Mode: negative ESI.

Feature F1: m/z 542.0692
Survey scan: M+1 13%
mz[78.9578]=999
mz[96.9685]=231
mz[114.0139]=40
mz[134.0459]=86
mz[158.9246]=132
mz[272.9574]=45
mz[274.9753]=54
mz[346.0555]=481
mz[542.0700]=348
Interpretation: Ion C15H22N5O13P2-, likely [M-H]- of C15H23N5O13P2; structure open. Class: Purine nucleotides. It comes off at 1.5 min. CE 40.
Peak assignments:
542.0700: C15H22N5O13P2- (precursor)
96.9685: H2O4P-
78.9578: O3P-

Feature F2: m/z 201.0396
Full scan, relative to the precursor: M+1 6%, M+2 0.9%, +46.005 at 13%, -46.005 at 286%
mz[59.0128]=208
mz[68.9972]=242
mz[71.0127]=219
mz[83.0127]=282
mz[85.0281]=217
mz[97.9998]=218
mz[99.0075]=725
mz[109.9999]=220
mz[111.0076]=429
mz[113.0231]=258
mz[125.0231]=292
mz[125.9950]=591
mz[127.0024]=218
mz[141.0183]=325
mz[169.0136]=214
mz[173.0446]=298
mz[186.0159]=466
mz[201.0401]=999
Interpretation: Ion formula probably C8H9O6-. It comes off at 0.5 min. CE 40.
Peak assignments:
201.0401: C8H9O6- (precursor)
186.0159: C7H6O6-•
173.0446: C7H9O5- loss of CO
169.0136: C7H5O5- loss of CH4O
141.0183: C6H5O4- loss of C2H4O2
127.0024: C5H3O4- loss of C3H6O2
125.0231: C6H5O3- loss of C2H4O3
113.0231: C5H5O3- loss of C3H4O3
111.0076: C5H3O3- loss of C3H6O3
99.0075: C4H3O3-
97.9998: C4H2O3-•
85.0281: C4H5O2-
83.0127: C4H3O2-
71.0127: C3H3O2-
68.9972: C3HO2-
59.0128: C2H3O2-

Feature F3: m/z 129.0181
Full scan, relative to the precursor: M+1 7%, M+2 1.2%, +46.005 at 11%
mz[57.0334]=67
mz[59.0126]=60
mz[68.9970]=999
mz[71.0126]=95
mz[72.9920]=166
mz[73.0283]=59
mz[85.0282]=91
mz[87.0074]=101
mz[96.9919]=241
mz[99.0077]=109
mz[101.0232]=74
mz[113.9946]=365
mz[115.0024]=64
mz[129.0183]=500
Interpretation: Ion formula C5H5O4-; adduct and structure open. It comes off at 0.4 min. CE 40.
Peak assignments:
129.0183: C5H5O4- (precursor)
115.0024: C4H3O4- loss of CH2
113.9946: C4H2O4-•
101.0232: C4H5O3- loss of CO
99.0077: C4H3O3- loss of CH2O
96.9919: C4HO3- loss of CH4O
87.0074: C3H3O3- loss of C2H2O
85.0282: C4H5O2- loss of CO2
73.0283: C3H5O2- loss of C2O2
72.9920: C2HO3- loss of C3H4O
71.0126: C3H3O2- loss of C2H2O2
68.9970: C3HO2- loss of C2H4O2
59.0126: C2H3O2- loss of C3H2O2
57.0334: C3H5O- loss of C2O3

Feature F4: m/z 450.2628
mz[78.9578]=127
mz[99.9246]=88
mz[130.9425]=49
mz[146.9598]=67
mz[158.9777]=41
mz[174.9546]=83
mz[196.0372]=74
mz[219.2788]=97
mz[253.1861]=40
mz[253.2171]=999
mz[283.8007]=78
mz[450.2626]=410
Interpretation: Ion C21H41NO7P-, likely [M-H]- of C21H42NO7P; structure open. It comes off at 0.3 min. CE 40.
Peak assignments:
450.2626: C21H41NO7P- (precursor)
253.2171: C16H29O2-
196.0372: C5H11NO5P-
78.9578: O3P-

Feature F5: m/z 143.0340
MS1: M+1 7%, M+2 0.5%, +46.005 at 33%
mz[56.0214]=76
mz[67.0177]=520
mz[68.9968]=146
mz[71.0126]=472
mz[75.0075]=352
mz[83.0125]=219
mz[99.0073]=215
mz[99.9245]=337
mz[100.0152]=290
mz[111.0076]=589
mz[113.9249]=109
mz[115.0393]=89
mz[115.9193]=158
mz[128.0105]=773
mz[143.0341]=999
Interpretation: Ion formula C6H7O4-; adduct and structure open. It comes off at 0.0 min. CE 40.
Peak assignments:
143.0341: C6H7O4- (precursor)
128.0105: C5H4O4-•
115.0393: C5H7O3- loss of CO
111.0076: C5H3O3- loss of CH4O
99.0073: C4H3O3- loss of C2H4O
83.0125: C4H3O2- loss of C2H4O2
75.0075: C2H3O3- loss of C4H4O
71.0126: C3H3O2- loss of C3H4O2
68.9968: C3HO2- loss of C3H6O2
67.0177: C4H3O- loss of C2H4O3

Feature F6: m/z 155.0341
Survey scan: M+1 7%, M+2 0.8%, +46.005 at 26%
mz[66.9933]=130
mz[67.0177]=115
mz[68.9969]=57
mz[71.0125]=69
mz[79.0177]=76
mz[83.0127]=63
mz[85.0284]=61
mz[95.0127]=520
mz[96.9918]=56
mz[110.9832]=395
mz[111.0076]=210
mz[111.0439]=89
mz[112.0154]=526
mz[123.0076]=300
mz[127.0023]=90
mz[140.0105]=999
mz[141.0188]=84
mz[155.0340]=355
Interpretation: Ion formula C7H7O4-; adduct and structure open. It comes off at 0.0 min. CE 40.
Peak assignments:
155.0340: C7H7O4- (precursor)
141.0188: C6H5O4- loss of CH2
140.0105: C6H4O4-•
127.0023: C5H3O4- loss of C2H4
112.0154: C5H4O3-•
111.0439: C6H7O2- loss of CO2
111.0076: C5H3O3- loss of C2H4O
96.9918: C4HO3- loss of C3H6O
95.0127: C5H3O2- loss of C2H4O2
85.0284: C4H5O2- loss of C3H2O2
83.0127: C4H3O2- loss of C3H4O2
79.0177: C5H3O- loss of C2H4O3
71.0125: C3H3O2- loss of C4H4O2
68.9969: C3HO2- loss of C4H6O2
67.0177: C4H3O- loss of C3H4O3

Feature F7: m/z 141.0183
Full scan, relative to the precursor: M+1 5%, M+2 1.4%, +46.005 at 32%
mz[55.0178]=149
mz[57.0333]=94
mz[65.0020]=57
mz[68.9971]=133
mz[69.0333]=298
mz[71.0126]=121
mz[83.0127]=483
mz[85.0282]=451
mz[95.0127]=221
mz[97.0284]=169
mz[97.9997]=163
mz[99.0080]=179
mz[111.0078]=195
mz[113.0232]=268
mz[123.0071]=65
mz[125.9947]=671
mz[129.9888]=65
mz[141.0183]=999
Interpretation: Ion formula C6H5O4-; adduct and structure open. It comes off at 0.4 min. CE 40.
Peak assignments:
141.0183: C6H5O4- (precursor)
113.0232: C5H5O3- loss of CO
111.0078: C5H3O3- loss of CH2O
99.0080: C4H3O3- loss of C2H2O
97.9997: C4H2O3-•
97.0284: C5H5O2- loss of CO2
95.0127: C5H3O2- loss of CH2O2
85.0282: C4H5O2- loss of C2O2
83.0127: C4H3O2- loss of C2H2O2
71.0126: C3H3O2- loss of C3H2O2
69.0333: C4H5O- loss of C2O3
68.9971: C3HO2- loss of C3H4O2
65.0020: C4HO- loss of C2H4O3
57.0333: C3H5O- loss of C3O3
55.0178: C3H3O- loss of C3H2O3

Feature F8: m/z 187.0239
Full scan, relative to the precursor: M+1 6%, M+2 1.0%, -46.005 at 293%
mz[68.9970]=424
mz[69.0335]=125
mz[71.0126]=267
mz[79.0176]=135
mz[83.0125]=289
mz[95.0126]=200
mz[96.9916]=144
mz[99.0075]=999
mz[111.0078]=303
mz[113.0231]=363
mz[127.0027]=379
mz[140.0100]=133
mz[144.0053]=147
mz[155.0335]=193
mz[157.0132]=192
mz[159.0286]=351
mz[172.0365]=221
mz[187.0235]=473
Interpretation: Ion formula C7H7O6-; adduct and structure open. It comes off at 0.5 min. CE 40.
Peak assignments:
187.0235: C7H7O6- (precursor)
159.0286: C6H7O5- loss of CO
157.0132: C6H5O5- loss of CH2O
144.0053: C5H4O5-•
140.0100: C6H4O4-•
127.0027: C5H3O4- loss of C2H4O2
113.0231: C5H5O3- loss of C2H2O3
111.0078: C5H3O3- loss of C2H4O3
99.0075: C4H3O3- loss of C3H4O3
96.9916: C4HO3- loss of C3H6O3
95.0126: C5H3O2- loss of C2H4O4
83.0125: C4H3O2-
79.0176: C5H3O-
71.0126: C3H3O2-
69.0335: C4H5O-
68.9970: C3HO2-

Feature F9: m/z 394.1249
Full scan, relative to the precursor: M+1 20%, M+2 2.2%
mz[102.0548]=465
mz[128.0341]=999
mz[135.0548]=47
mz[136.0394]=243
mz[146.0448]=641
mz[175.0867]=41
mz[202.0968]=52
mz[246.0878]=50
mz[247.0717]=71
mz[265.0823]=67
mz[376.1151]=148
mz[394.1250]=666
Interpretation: Ion C17H20N3O8-, likely [M-H]- of C17H21N3O8; structure open. Class: Carboxylic acids and derivatives. It comes off at 4.9 min. CE 40.
Peak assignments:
394.1250: C17H20N3O8- (precursor)
265.0823: C12H13N2O5-
247.0717: C12H11N2O4-
246.0878: C12H12N3O3-
202.0968: C11H12N3O-
175.0867: C10H11N2O-
146.0448: C5H8NO4-
136.0394: C7H6NO2-
135.0548: C7H7N2O-
128.0341: C5H6NO3-
102.0548: C4H8NO2-
Structure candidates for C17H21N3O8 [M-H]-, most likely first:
0.08 Nc1ccc(C(=O)NC(CCC(=O)O)C(=O)NC(CCC(=O)O)C(=O)O)cc1
0.07 Nc1ccc(C(=O)NC(CCC(=O)NC(CCC(=O)O)C(=O)O)C(=O)O)cc1 (in silico)
0.85 none of these

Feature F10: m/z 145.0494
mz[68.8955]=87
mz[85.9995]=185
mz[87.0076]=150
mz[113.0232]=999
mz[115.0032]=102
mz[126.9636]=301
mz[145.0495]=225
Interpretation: Ion formula C6H9O4-; adduct and structure open. It comes off at 0.5 min. CE 40.
Peak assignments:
145.0495: C6H9O4- (precursor)
115.0032: C4H3O4- loss of C2H6
113.0232: C5H5O3- loss of CH4O
87.0076: C3H3O3- loss of C3H6O

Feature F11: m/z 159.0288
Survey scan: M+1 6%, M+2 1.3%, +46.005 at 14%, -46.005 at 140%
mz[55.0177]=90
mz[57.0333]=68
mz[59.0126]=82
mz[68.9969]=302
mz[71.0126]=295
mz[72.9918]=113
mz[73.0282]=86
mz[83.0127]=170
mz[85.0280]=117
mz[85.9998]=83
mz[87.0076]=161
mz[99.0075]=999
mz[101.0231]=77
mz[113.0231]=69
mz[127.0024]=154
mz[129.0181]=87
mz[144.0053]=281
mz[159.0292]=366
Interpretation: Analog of 1,6-anhydro-b-glucose (OC1C2COC(O2)C(O)C1O); mass difference -2.0157, -H2. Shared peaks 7, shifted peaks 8. So [M-H]- of C6H8O5. The formula is firmer than the structure. Possibly an in-source product of F8. It comes off at 0.5 min. CE 40.
Peak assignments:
159.0292: C6H7O5- (precursor)
129.0181: C5H5O4- loss of CH2O
113.0231: C5H5O3- loss of CH2O2
101.0231: C4H5O3- loss of C2H2O2
99.0075: C4H3O3- loss of C2H4O2
87.0076: C3H3O3- loss of C3H4O2
85.0280: C4H5O2- loss of C2H2O3
83.0127: C4H3O2- loss of C2H4O3
73.0282: C3H5O2- loss of C3H2O3
71.0126: C3H3O2- loss of C3H4O3
68.9969: C3HO2- loss of C3H6O3
59.0126: C2H3O2-
57.0333: C3H5O-
55.0177: C3H3O-

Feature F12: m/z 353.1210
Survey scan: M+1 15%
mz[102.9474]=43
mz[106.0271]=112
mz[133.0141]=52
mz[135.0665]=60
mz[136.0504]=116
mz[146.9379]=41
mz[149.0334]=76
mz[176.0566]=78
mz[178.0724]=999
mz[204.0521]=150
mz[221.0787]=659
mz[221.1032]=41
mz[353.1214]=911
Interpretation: Ion C13H17N6O6-, likely [M-H]- of C13H18N6O6; structure open. It comes off at 4.9 min. CE 40.
Peak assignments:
353.1214: C13H17N6O6- (precursor)
221.1032: C10H13N4O2-
221.0787: C8H9N6O2-
204.0521: C8H6N5O2-
178.0724: C7H8N5O-
176.0566: C7H6N5O-
136.0504: C6H6N3O-
135.0665: C6H7N4-

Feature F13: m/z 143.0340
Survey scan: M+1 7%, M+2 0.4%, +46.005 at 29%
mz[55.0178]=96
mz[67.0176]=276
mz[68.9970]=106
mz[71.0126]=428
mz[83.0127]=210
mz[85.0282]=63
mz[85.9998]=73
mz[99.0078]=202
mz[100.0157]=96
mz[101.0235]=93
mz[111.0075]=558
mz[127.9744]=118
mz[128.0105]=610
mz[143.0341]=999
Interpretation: Ion formula C6H7O4-; adduct and structure open. It comes off at 0.4 min. CE 40.
Peak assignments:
143.0341: C6H7O4- (precursor)
128.0105: C5H4O4-•
111.0075: C5H3O3- loss of CH4O
101.0235: C4H5O3- loss of C2H2O
99.0078: C4H3O3- loss of C2H4O
85.0282: C4H5O2- loss of C2H2O2
83.0127: C4H3O2- loss of C2H4O2
71.0126: C3H3O2- loss of C3H4O2
68.9970: C3HO2- loss of C3H6O2
67.0176: C4H3O- loss of C2H4O3
55.0178: C3H3O- loss of C3H4O3

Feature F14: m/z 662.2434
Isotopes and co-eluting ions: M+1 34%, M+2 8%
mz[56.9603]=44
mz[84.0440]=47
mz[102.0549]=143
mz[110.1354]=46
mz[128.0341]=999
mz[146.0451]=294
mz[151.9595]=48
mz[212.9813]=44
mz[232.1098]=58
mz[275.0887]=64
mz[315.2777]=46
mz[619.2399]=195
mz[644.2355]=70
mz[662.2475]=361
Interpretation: Formula C30H38FN5O11 ([M-H]-), rings plus double bonds: 14. No structure assigned. It comes off at 4.9 min. CE 40.
Peak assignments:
662.2475: C30H37FN5O11- (precursor)
644.2355: C30H35FN5O10- loss of H2O
619.2399: C29H36FN4O10- loss of HNCO
275.0887: C7H16FN2O8-
232.1098: C9H15FN3O3-
146.0451: C5H8NO4-
128.0341: C5H6NO3-
102.0549: C4H8NO2-
84.0440: C4H6NO-

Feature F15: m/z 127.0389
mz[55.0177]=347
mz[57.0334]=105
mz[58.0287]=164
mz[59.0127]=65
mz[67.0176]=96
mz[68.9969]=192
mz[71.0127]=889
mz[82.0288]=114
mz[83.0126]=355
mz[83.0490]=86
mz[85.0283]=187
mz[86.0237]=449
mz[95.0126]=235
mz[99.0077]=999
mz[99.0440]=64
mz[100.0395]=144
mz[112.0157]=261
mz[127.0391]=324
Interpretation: Ion formula C6H7O3-; adduct and structure open. It comes off at 0.3 min. CE 40.
Peak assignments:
127.0391: C6H7O3- (precursor)
112.0157: C5H4O3-•
99.0440: C5H7O2- loss of CO
99.0077: C4H3O3- loss of C2H4
95.0126: C5H3O2- loss of CH4O
85.0283: C4H5O2- loss of C2H2O
83.0490: C5H7O- loss of CO2
83.0126: C4H3O2- loss of C2H4O
71.0127: C3H3O2- loss of C3H4O
68.9969: C3HO2- loss of C3H6O
67.0176: C4H3O- loss of C2H4O2
59.0127: C2H3O2- loss of C4H4O
57.0334: C3H5O- loss of C3H2O2
55.0177: C3H3O- loss of C3H4O2

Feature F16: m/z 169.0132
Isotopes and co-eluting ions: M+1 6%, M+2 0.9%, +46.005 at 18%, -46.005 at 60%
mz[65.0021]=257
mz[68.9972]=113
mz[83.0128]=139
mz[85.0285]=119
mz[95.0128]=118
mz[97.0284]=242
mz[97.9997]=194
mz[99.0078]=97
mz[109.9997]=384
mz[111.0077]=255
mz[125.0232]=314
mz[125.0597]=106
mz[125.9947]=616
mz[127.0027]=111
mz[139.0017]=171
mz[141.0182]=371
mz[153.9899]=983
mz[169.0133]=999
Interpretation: Ion formula C7H5O5-; adduct and structure open. It comes off at 0.5 min. CE 40.
Peak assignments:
169.0133: C7H5O5- (precursor)
141.0182: C6H5O4- loss of CO
127.0027: C5H3O4- loss of C2H2O
125.0232: C6H5O3- loss of CO2
111.0077: C5H3O3- loss of C2H2O2
99.0078: C4H3O3- loss of C3H2O2
97.9997: C4H2O3-•
97.0284: C5H5O2- loss of C2O3
95.0128: C5H3O2- loss of C2H2O3
85.0285: C4H5O2- loss of C3O3
83.0128: C4H3O2- loss of C3H2O3
68.9972: C3HO2-
65.0021: C4HO-

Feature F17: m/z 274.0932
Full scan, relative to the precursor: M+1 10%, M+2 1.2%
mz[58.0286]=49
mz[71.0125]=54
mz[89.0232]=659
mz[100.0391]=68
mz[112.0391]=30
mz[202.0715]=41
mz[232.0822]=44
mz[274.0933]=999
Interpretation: Ion formula C11H16NO7-; adduct and structure open. It comes off at 4.9 min. CE 40.
Peak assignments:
274.0933: C11H16NO7- (precursor)
232.0822: C9H14NO6- loss of C2H2O
202.0715: C8H12NO5- loss of C3H4O2
112.0391: C5H6NO2-
100.0391: C4H6NO2-
89.0232: C3H5O3-
71.0125: C3H3O2-
58.0286: C2H4NO-

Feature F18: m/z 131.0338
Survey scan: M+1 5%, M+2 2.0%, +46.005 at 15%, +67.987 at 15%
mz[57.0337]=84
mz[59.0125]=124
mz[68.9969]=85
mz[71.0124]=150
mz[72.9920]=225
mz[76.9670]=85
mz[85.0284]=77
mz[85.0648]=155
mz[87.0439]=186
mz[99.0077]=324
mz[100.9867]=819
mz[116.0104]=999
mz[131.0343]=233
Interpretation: Ion formula C5H7O4-; adduct and structure open. It comes off at 0.5 min. CE 40.
Peak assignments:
131.0343: C5H7O4- (precursor)
100.9867: C3HO4- loss of C2H6
99.0077: C4H3O3- loss of CH4O
87.0439: C4H7O2- loss of CO2
85.0284: C4H5O2- loss of CH2O2
72.9920: C2HO3- loss of C3H6O
68.9969: C3HO2- loss of C2H6O2
59.0125: C2H3O2- loss of C3H4O2
57.0337: C3H5O- loss of C2H2O3

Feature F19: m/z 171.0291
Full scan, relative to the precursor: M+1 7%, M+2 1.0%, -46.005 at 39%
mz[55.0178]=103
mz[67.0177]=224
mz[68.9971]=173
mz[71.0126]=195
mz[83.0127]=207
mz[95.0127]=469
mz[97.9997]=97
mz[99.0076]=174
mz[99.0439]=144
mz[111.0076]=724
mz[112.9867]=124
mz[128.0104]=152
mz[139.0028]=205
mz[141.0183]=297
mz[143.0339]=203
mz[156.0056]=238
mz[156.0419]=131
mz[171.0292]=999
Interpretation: Ion formula C7H7O5-; adduct and structure open. It comes off at 0.4 min. CE 40.
Peak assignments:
171.0292: C7H7O5- (precursor)
156.0056: C6H4O5-•
143.0339: C6H7O4- loss of CO
141.0183: C6H5O4- loss of CH2O
128.0104: C5H4O4-•
112.9867: C4HO4- loss of C3H6O
111.0076: C5H3O3- loss of C2H4O2
99.0439: C5H7O2- loss of C2O3
99.0076: C4H3O3- loss of C3H4O2
97.9997: C4H2O3-•
95.0127: C5H3O2- loss of C2H4O3
83.0127: C4H3O2- loss of C3H4O3
71.0126: C3H3O2-
68.9971: C3HO2-
67.0177: C4H3O-
55.0178: C3H3O-

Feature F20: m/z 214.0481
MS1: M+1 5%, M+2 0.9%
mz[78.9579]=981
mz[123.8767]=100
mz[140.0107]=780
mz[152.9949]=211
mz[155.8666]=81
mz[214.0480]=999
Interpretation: Ion formula C5H13NO6P-; adduct and structure open. Class: Glycerophospholipids. It comes off at 1.3 min. CE 40.
Peak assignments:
214.0480: C5H13NO6P- (precursor)
152.9949: C3H6O5P- loss of C2H7NO
140.0107: C2H7NO4P- loss of C3H6O2
78.9579: O3P-

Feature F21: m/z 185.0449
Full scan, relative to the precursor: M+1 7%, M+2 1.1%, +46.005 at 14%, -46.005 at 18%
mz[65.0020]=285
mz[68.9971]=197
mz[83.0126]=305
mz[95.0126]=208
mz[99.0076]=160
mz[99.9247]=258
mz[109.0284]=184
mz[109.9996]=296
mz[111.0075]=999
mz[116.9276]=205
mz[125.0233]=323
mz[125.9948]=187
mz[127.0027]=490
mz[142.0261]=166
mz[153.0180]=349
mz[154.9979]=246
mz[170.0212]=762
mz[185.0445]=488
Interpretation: Ion formula probably C8H9O5-. It comes off at 0.1 min. CE 40.
Peak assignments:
185.0445: C8H9O5- (precursor)
170.0212: C7H6O5-•
153.0180: C7H5O4- loss of CH4O
142.0261: C6H6O4-•
127.0027: C5H3O4- loss of C3H6O
125.0233: C6H5O3- loss of C2H4O2
111.0075: C5H3O3- loss of C3H6O2
109.0284: C6H5O2- loss of C2H4O3
99.0076: C4H3O3- loss of C4H6O2
95.0126: C5H3O2- loss of C3H6O3
83.0126: C4H3O2-
68.9971: C3HO2-
65.0020: C4HO-

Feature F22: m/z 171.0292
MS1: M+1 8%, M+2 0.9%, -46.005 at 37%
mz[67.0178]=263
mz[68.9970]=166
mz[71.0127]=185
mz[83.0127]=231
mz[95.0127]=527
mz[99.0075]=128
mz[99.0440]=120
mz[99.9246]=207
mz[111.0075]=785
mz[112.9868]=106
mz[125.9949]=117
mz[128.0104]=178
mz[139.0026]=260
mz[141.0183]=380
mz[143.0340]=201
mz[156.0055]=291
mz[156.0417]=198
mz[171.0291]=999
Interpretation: Ion formula C7H7O5-; adduct and structure open. It comes off at 0.0 min. CE 40.
Peak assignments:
171.0291: C7H7O5- (precursor)
156.0055: C6H4O5-•
143.0340: C6H7O4- loss of CO
141.0183: C6H5O4- loss of CH2O
128.0104: C5H4O4-•
112.9868: C4HO4- loss of C3H6O
111.0075: C5H3O3- loss of C2H4O2
99.0440: C5H7O2- loss of C2O3
99.0075: C4H3O3- loss of C3H4O2
95.0127: C5H3O2- loss of C2H4O3
83.0127: C4H3O2- loss of C3H4O3
71.0127: C3H3O2-
68.9970: C3HO2-
67.0178: C4H3O-

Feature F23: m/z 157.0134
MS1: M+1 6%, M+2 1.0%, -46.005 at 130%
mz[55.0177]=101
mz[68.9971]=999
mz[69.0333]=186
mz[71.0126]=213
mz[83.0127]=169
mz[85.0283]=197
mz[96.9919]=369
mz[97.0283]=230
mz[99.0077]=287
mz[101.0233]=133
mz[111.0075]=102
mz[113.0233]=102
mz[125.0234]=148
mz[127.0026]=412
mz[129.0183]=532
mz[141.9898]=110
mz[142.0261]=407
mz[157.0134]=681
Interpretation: Ion formula C6H5O5-; adduct and structure open. It comes off at 0.4 min. CE 40.
Peak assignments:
157.0134: C6H5O5- (precursor)
129.0183: C5H5O4- loss of CO
127.0026: C5H3O4- loss of CH2O
113.0233: C5H5O3- loss of CO2
111.0075: C5H3O3- loss of CH2O2
101.0233: C4H5O3- loss of C2O2
99.0077: C4H3O3- loss of C2H2O2
96.9919: C4HO3- loss of C2H4O2
85.0283: C4H5O2- loss of C2O3
83.0127: C4H3O2- loss of C2H2O3
71.0126: C3H3O2- loss of C3H2O3
69.0333: C4H5O- loss of C2O4
68.9971: C3HO2- loss of C3H4O3
55.0177: C3H3O-

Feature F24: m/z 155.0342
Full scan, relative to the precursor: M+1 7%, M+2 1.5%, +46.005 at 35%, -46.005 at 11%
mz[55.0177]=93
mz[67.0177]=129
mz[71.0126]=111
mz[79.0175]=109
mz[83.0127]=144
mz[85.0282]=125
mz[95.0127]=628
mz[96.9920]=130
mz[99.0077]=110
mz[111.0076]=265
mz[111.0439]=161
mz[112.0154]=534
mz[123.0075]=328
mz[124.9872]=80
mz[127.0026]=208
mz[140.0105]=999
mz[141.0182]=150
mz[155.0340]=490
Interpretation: Ion formula C7H7O4-; adduct and structure open. It comes off at 0.4 min. CE 40.
Peak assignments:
155.0340: C7H7O4- (precursor)
141.0182: C6H5O4- loss of CH2
140.0105: C6H4O4-•
127.0026: C5H3O4- loss of C2H4
112.0154: C5H4O3-•
111.0439: C6H7O2- loss of CO2
111.0076: C5H3O3- loss of C2H4O
99.0077: C4H3O3- loss of C3H4O
96.9920: C4HO3- loss of C3H6O
95.0127: C5H3O2- loss of C2H4O2
85.0282: C4H5O2- loss of C3H2O2
83.0127: C4H3O2- loss of C3H4O2
79.0175: C5H3O- loss of C2H4O3
71.0126: C3H3O2- loss of C4H4O2
67.0177: C4H3O- loss of C3H4O3
55.0177: C3H3O-

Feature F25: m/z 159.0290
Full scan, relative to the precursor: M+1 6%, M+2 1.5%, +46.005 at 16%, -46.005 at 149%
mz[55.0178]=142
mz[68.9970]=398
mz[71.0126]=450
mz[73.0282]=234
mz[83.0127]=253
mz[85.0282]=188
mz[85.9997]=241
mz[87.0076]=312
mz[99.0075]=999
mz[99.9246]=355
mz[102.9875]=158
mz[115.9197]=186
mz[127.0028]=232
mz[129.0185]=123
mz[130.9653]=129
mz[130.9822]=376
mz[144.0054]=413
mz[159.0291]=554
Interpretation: Ion formula C6H7O5-; adduct and structure open. It comes off at 0.1 min. CE 40.
Peak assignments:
159.0291: C6H7O5- (precursor)
144.0054: C5H4O5-•
129.0185: C5H5O4- loss of CH2O
127.0028: C5H3O4- loss of CH4O
99.0075: C4H3O3- loss of C2H4O2
87.0076: C3H3O3- loss of C3H4O2
85.0282: C4H5O2- loss of C2H2O3
83.0127: C4H3O2- loss of C2H4O3
73.0282: C3H5O2- loss of C3H2O3
71.0126: C3H3O2- loss of C3H4O3
68.9970: C3HO2- loss of C3H6O3
55.0178: C3H3O-

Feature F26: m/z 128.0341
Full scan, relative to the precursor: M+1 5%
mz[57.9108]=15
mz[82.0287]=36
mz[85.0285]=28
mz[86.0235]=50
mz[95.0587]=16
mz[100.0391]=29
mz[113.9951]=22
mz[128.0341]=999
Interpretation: Ion formula C5H6NO3-; adduct and structure open. It comes off at 2.2 min. CE 40.
Peak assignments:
128.0341: C5H6NO3- (precursor)
100.0391: C4H6NO2- loss of CO
86.0235: C3H4NO2- loss of C2H2O
85.0285: C4H5O2- loss of HNCO
82.0287: C4H4NO- loss of CH2O2

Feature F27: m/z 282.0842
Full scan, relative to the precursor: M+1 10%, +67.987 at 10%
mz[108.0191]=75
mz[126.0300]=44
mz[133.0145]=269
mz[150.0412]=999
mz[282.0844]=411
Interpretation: [M-H]- of Guanosine (C10H13N5O5); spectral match. Nc1nc(=O)c2ncn(C3OC(CO)C(O)C3O)c2[nH]1. It comes off at 3.4 min. CE 40.
Peak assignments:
282.0844: C10H12N5O5- (precursor)
150.0412: C5H4N5O- from *n1cnc2c(=O)nc(N)[nH]c21
126.0300: C4H4N3O2-
108.0191: C4H2N3O-

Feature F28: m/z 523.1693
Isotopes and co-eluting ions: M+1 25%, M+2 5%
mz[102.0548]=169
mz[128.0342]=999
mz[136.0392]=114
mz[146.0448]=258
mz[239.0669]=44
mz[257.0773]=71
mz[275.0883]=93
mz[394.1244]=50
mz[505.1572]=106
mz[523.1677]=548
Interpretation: Ion C22H27N4O11-, likely [M-H]- of C22H28N4O11; structure open. It comes off at 4.9 min. CE 40.
Peak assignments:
523.1677: C22H27N4O11- (precursor)
505.1572: C22H25N4O10- loss of H2O
275.0883: C10H15N2O7-
257.0773: C10H13N2O6-
239.0669: C10H11N2O5-
146.0448: C5H8NO4-
136.0392: C7H6NO2-
128.0342: C5H6NO3-
102.0548: C4H8NO2-
Structure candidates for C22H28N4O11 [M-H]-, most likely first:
0.49 Nc1ccc(C(=O)NC(CCC(=O)NC(CCC(=O)NC(CCC(=O)O)C(=O)O)C(=O)O)C(=O)O)cc1
0.03 Nc1ccc(C(=O)NC(CCC(=O)O)C(=O)NC(CCC(=O)O)C(=O)NC(CCC(=O)O)C(=O)O)cc1
0.48 none of these

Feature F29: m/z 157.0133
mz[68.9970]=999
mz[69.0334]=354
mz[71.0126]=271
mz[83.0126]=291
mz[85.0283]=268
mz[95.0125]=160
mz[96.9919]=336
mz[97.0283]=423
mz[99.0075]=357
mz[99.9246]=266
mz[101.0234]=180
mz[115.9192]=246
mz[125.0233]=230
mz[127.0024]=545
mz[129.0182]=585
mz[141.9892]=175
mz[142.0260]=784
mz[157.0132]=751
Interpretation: Ion formula C6H5O5-; adduct and structure open. It comes off at 0.1 min. CE 40.
Peak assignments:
157.0132: C6H5O5- (precursor)
129.0182: C5H5O4- loss of CO
127.0024: C5H3O4- loss of CH2O
101.0234: C4H5O3- loss of C2O2
99.0075: C4H3O3- loss of C2H2O2
96.9919: C4HO3- loss of C2H4O2
95.0125: C5H3O2- loss of CH2O3
85.0283: C4H5O2- loss of C2O3
83.0126: C4H3O2- loss of C2H2O3
71.0126: C3H3O2- loss of C3H2O3
69.0334: C4H5O- loss of C2O4
68.9970: C3HO2- loss of C3H4O3

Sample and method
Organism: Edwardsiella tarda
Acquired on: Agilent 6470A
Strain: ATCC 15947
Time: 5 h
Medium: M9 minimal medium
Treatment: exogenous L-arginine
Material: Bacterial cells
This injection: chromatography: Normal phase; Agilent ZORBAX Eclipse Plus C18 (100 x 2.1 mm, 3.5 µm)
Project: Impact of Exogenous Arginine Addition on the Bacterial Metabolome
